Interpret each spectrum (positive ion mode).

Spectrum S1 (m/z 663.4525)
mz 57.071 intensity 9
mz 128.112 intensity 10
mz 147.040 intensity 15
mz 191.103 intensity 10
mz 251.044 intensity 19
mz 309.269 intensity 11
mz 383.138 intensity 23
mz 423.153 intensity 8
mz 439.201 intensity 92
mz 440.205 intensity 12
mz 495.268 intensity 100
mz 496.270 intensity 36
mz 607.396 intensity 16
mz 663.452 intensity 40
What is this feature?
Not annotated. RT 25.5 min.

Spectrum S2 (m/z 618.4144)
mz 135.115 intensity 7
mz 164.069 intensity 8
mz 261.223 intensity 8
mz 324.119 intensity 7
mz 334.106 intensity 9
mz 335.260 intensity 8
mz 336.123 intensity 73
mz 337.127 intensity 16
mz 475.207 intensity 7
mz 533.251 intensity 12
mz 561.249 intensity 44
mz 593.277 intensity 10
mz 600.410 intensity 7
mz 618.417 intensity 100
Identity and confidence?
Unknown. RT 25.3 min.

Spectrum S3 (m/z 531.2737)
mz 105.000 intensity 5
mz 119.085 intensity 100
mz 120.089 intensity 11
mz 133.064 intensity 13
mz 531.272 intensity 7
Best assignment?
No confident match or formula. RT 24.4 min.

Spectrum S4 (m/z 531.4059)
mz 57.069 intensity 17
mz 71.086 intensity 11 <C5H11+>
mz 73.028 intensity 27 <C3H5O2+>
mz 85.101 intensity 26 <C6H13+>
mz 97.101 intensity 20 <C7H13+>
mz 105.000 intensity 100 <C3H5O2S+>
mz 113.130 intensity 13
mz 123.009 intensity 22
mz 169.195 intensity 21 <C12H25+>
mz 177.053 intensity 11
mz 273.185 intensity 23 <C18H25O2+>
mz 291.199 intensity 11 <C15H31O3S+>
mz 345.208 intensity 38 <C18H33O4S+>
mz 531.403 intensity 14 <C30H59O5S+ (precursor)>
Which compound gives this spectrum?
C30H58O5S, [M+H]+: CCCCCCCCCCCCOC(=O)CCSCCC(=O)OCCCCCCC(O)CCCCC or an isomer (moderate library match). Branching and double-bond position are not determined by this spectrum. RT 25.3 min.

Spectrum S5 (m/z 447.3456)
mz 55.053 intensity 16
mz 69.069 intensity 36 <C5H9+>
mz 81.069 intensity 16 <C6H9+>
mz 83.085 intensity 17 <C6H11+>
mz 97.103 intensity 19
mz 137.059 intensity 26 <C8H9O2+>
mz 149.058 intensity 16 <C9H9O2+>
mz 151.077 intensity 35
mz 165.054 intensity 26 <C9H9O3+>
mz 167.070 intensity 100 <C9H11O3+>
mz 203.107 intensity 16 <C13H15O2+>
mz 207.102 intensity 19
mz 429.337 intensity 23 <C28H45O3+ loss of H2O>
mz 447.346 intensity 54 <C28H47O4+ (precursor)>
Which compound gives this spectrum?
Composition C28H47O4+; not identified further. (p = 0.96). RT 25.5 min.

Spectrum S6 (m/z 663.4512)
mz 81.032 intensity 12
mz 135.116 intensity 8
mz 153.124 intensity 9
mz 307.111 intensity 12
mz 328.088 intensity 8
mz 383.139 intensity 32 <C22H24O4P+>
mz 439.204 intensity 82 <C26H32O4P+>
mz 440.207 intensity 29
mz 440.296 intensity 8
mz 495.266 intensity 100 <C30H40O4P+>
mz 496.271 intensity 17
mz 551.326 intensity 13 <C34H48O4P+>
mz 607.386 intensity 19
mz 610.380 intensity 8
Best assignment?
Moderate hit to Tris(2,4-di-tert-butylphenyl)phosphate, CC(C)(C)c1ccc(OP(=O)(Oc2ccc(C(C)(C)C)cc2C(C)(C)C)Oc2ccc(C(C)(C)C)cc2C(C)(C)C)c(C(C)(C)C)c1; C42H63O4P as [M+H]+. The formula is firmer than the structure. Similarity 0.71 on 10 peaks. RT 25.1 min.

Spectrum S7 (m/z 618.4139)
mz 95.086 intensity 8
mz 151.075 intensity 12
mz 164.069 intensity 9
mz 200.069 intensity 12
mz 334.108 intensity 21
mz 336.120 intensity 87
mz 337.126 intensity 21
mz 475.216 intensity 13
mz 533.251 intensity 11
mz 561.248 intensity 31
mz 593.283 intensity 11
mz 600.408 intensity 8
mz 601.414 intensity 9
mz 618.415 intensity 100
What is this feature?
Unassigned. RT 25.5 min.

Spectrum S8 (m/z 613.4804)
mz 67.054 intensity 13 <C5H7+>
mz 81.070 intensity 24 <C6H9+>
mz 83.085 intensity 12 <C6H11+>
mz 93.069 intensity 26 <C7H9+>
mz 95.086 intensity 33 <C7H11+>
mz 105.070 intensity 13 <C8H9+>
mz 107.084 intensity 14
mz 119.086 intensity 16 <C9H11+>
mz 123.116 intensity 24 <C9H15+>
mz 133.102 intensity 16
mz 135.118 intensity 20
mz 147.115 intensity 13
mz 261.222 intensity 18 <C18H29O+>
mz 613.487 intensity 100 <C39H65O5+ (precursor)>
Identity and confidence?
[M+H]+ of C39H64O5. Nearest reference: DG 36:6; the fit is partial. RT 24.8 min.

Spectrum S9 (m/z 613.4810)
mz 81.070 intensity 31 <C6H9+>
mz 83.085 intensity 17 <C6H11+>
mz 93.070 intensity 18 <C7H9+>
mz 95.085 intensity 33 <C7H11+>
mz 107.085 intensity 21 <C8H11+>
mz 109.100 intensity 36 <C8H13+>
mz 119.086 intensity 18 <C9H11+>
mz 121.101 intensity 30 <C9H13+>
mz 123.118 intensity 14
mz 133.100 intensity 17 <C10H13+>
mz 135.118 intensity 21
mz 145.101 intensity 15 <C11H13+>
mz 261.221 intensity 15 <C18H29O+>
mz 613.482 intensity 100 <C39H65O5+ (precursor)>
Best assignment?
Composition C39H65O5+; not identified further. (p = 1.00). RT 24.4 min.

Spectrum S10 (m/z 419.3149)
mz 57.070 intensity 17 <C4H9+>
mz 58.072 intensity 8
mz 69.073 intensity 7
mz 71.086 intensity 31 <C5H11+>
mz 85.101 intensity 12 <C6H13+>
mz 122.041 intensity 7
mz 135.092 intensity 7
mz 149.023 intensity 100 <C8H5O3+>
mz 150.026 intensity 17
mz 151.076 intensity 22 <C9H11O2+>
mz 182.974 intensity 12
mz 239.149 intensity 11
mz 327.133 intensity 8
mz 417.366 intensity 9
Identity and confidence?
Composition C26H43O4+; not identified further. (p = 0.97). RT 24.7 min.

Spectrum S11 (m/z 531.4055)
mz 57.071 intensity 19
mz 71.086 intensity 24 <C5H11+>
mz 73.028 intensity 32 <C3H5O2+>
mz 83.085 intensity 13 <C6H11+>
mz 85.100 intensity 18
mz 99.117 intensity 6 <C7H15+>
mz 105.000 intensity 100 <C3H5O2S+>
mz 106.995 intensity 11
mz 111.116 intensity 16 <C8H15+>
mz 123.012 intensity 26
mz 169.195 intensity 13 <C12H25+>
mz 291.199 intensity 17 <C15H31O3S+>
mz 345.209 intensity 23 <C18H33O4S+>
mz 531.407 intensity 25 <C30H59O5S+ (precursor)>
What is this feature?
C30H58O5S, [M+H]+: CCCCCCCCCCCCOC(=O)CCSCCC(=O)OCCCCCCC(O)CCCCC or an isomer (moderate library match). Chain, branch and double-bond positions are not determined. RT 25.5 min.

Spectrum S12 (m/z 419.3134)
mz 45.031 intensity 8
mz 57.069 intensity 21 <C4H9+>
mz 71.085 intensity 34 <C5H11+>
mz 79.055 intensity 11 <C6H7+>
mz 85.101 intensity 24 <C6H13+>
mz 123.126 intensity 8
mz 149.024 intensity 100 <C8H5O3+>
mz 150.030 intensity 11 <C8H6O3+•>
mz 151.076 intensity 46 <C9H11O2+>
mz 152.081 intensity 8
mz 157.101 intensity 8 <C12H13+>
mz 167.037 intensity 10
mz 275.893 intensity 8
mz 278.158 intensity 8
What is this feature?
Composition C26H43O4+; not identified further. (p = 0.98). RT 24.7 min.

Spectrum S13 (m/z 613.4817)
mz 67.055 intensity 14 <C5H7+>
mz 79.054 intensity 14 <C6H7+>
mz 81.069 intensity 30 <C6H9+>
mz 93.070 intensity 16 <C7H9+>
mz 95.086 intensity 23 <C7H11+>
mz 109.102 intensity 19
mz 119.086 intensity 16
mz 121.101 intensity 15 <C9H13+>
mz 123.116 intensity 18 <C9H15+>
mz 133.101 intensity 21 <C10H13+>
mz 147.116 intensity 27 <C11H15+>
mz 159.118 intensity 15
mz 261.222 intensity 18
mz 613.482 intensity 100 <C39H65O5+ (precursor)>
Which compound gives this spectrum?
C39H65O5+; most likely C39H64O5 as [M+H]+. No structure assigned. Likely class: Glycerolipids. (p = 0.94). RT 24.6 min.

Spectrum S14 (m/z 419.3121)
mz 57.070 intensity 27 <C4H9+>
mz 71.086 intensity 24 <C5H11+>
mz 85.101 intensity 31 <C6H13+>
mz 89.061 intensity 11
mz 101.058 intensity 10
mz 121.028 intensity 16 <C7H5O2+>
mz 127.146 intensity 29
mz 135.048 intensity 13
mz 149.022 intensity 100 <C8H5O3+>
mz 151.075 intensity 51 <C9H11O2+>
mz 152.080 intensity 28
mz 153.055 intensity 12
mz 178.994 intensity 11
mz 419.314 intensity 10 <C26H43O4+ (precursor)>
What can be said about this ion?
Composition C26H43O4+; not identified further. Likely class: Benzene and substituted derivatives. (p = 0.97). RT 25.0 min.

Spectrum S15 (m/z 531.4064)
mz 57.070 intensity 27
mz 71.085 intensity 26 <C5H11+>
mz 73.028 intensity 27 <C3H5O2+>
mz 77.004 intensity 8
mz 85.100 intensity 26 <C6H13+>
mz 97.101 intensity 7 <C7H13+>
mz 99.116 intensity 7 <C7H15+>
mz 105.001 intensity 100 <C3H5O2S+>
mz 106.996 intensity 8
mz 123.012 intensity 22 <C3H7O3S+>
mz 273.187 intensity 9 <C15H29O2S+>
mz 291.198 intensity 8 <C15H31O3S+>
mz 345.208 intensity 15 <C18H33O4S+>
mz 531.410 intensity 19 <C30H59O5S+ (precursor)>
Identity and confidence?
C30H58O5S, [M+H]+: CCCCCCCCCCCCOC(=O)CCSCCC(=O)OCCCCCCC(O)CCCCC or an isomer (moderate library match). Chain, branch and double-bond positions are not determined. RT 25.5 min.

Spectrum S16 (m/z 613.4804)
mz 67.055 intensity 11 <C5H7+>
mz 81.070 intensity 18 <C6H9+>
mz 93.070 intensity 15 <C7H9+>
mz 95.085 intensity 20 <C7H11+>
mz 107.085 intensity 12 <C8H11+>
mz 109.100 intensity 16 <C8H13+>
mz 121.101 intensity 11 <C9H13+>
mz 123.118 intensity 9
mz 133.101 intensity 12 <C10H13+>
mz 147.116 intensity 13 <C11H15+>
mz 159.118 intensity 8
mz 173.133 intensity 9 <C13H17+>
mz 261.222 intensity 10 <C18H29O+>
mz 613.482 intensity 100 <C39H65O5+ (precursor)>
Identity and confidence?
Composition C39H65O5+; not identified further. (p = 1.00). RT 24.4 min.

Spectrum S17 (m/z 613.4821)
mz 81.070 intensity 21 <C6H9+>
mz 93.069 intensity 27 <C7H9+>
mz 95.086 intensity 33 <C7H11+>
mz 107.085 intensity 21 <C8H11+>
mz 119.086 intensity 19 <C9H11+>
mz 121.101 intensity 27 <C9H13+>
mz 123.116 intensity 17 <C9H15+>
mz 131.085 intensity 21 <C10H11+>
mz 133.100 intensity 25 <C10H13+>
mz 135.117 intensity 17 <C10H15+>
mz 147.118 intensity 17
mz 149.133 intensity 19 <C11H17+>
mz 159.118 intensity 19
mz 613.482 intensity 100 <C39H65O5+ (precursor)>
Which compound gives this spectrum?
C39H65O5+; most likely C39H64O5 as [M+H]+. No structure assigned. (p = 0.93). RT 24.6 min.

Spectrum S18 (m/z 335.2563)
mz 57.033 intensity 38 <C3H5O+>
mz 67.055 intensity 44 <C5H7+>
mz 79.053 intensity 16 <C6H7+>
mz 81.070 intensity 48 <C6H9+>
mz 91.054 intensity 25 <C7H7+>
mz 93.071 intensity 26
mz 95.085 intensity 50 <C7H11+>
mz 107.085 intensity 28 <C8H11+>
mz 109.102 intensity 46 <C8H13+>
mz 119.085 intensity 19 <C9H11+>
mz 123.118 intensity 17
mz 149.130 intensity 19
mz 163.147 intensity 23 <C12H19+>
mz 335.258 intensity 100 <C21H35O3+ (precursor)>
Best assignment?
Composition C21H35O3+; not identified further. (p = 1.00). RT 25.6 min.

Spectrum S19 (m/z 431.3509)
mz 57.069 intensity 36 <C4H9+>
mz 71.085 intensity 13 <C5H11+>
mz 81.070 intensity 14 <C6H9+>
mz 95.085 intensity 11 <C7H11+>
mz 137.059 intensity 49 <C8H9O2+>
mz 138.064 intensity 11
mz 151.076 intensity 43 <C9H11O2+>
mz 167.070 intensity 100 <C9H11O3+>
mz 177.091 intensity 12 <C11H13O2+>
mz 193.087 intensity 13
mz 203.143 intensity 13 <C14H19O+>
mz 207.101 intensity 17 <C12H15O3+>
mz 413.342 intensity 14 <C28H45O2+ loss of H2O>
mz 431.349 intensity 65 <C28H47O3+ (precursor)>
Identity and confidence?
Ion formula probably C28H47O3+. (p = 0.78). RT 25.0 min.

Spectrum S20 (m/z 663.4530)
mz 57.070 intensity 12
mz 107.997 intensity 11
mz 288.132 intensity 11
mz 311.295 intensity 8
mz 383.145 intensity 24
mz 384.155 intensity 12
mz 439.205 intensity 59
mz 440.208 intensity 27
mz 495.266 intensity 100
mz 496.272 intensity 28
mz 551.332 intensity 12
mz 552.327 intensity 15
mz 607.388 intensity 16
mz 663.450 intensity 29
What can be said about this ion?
Not annotated. RT 24.7 min.

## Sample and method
Sample origin: Nepenthes x ventrata
Instrument: Bruker Daltonics maXis series
Method: concentrated injection, positive mode
Extract: polar (methanol buffer)
Treatment: fed Drosophila melanogaster
Material: pitcher tissue
Time: 72 h
Study: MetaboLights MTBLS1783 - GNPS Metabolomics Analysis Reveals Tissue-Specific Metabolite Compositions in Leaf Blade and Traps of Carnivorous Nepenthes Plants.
Keywords: GNPS Metabolomics MetaboLights
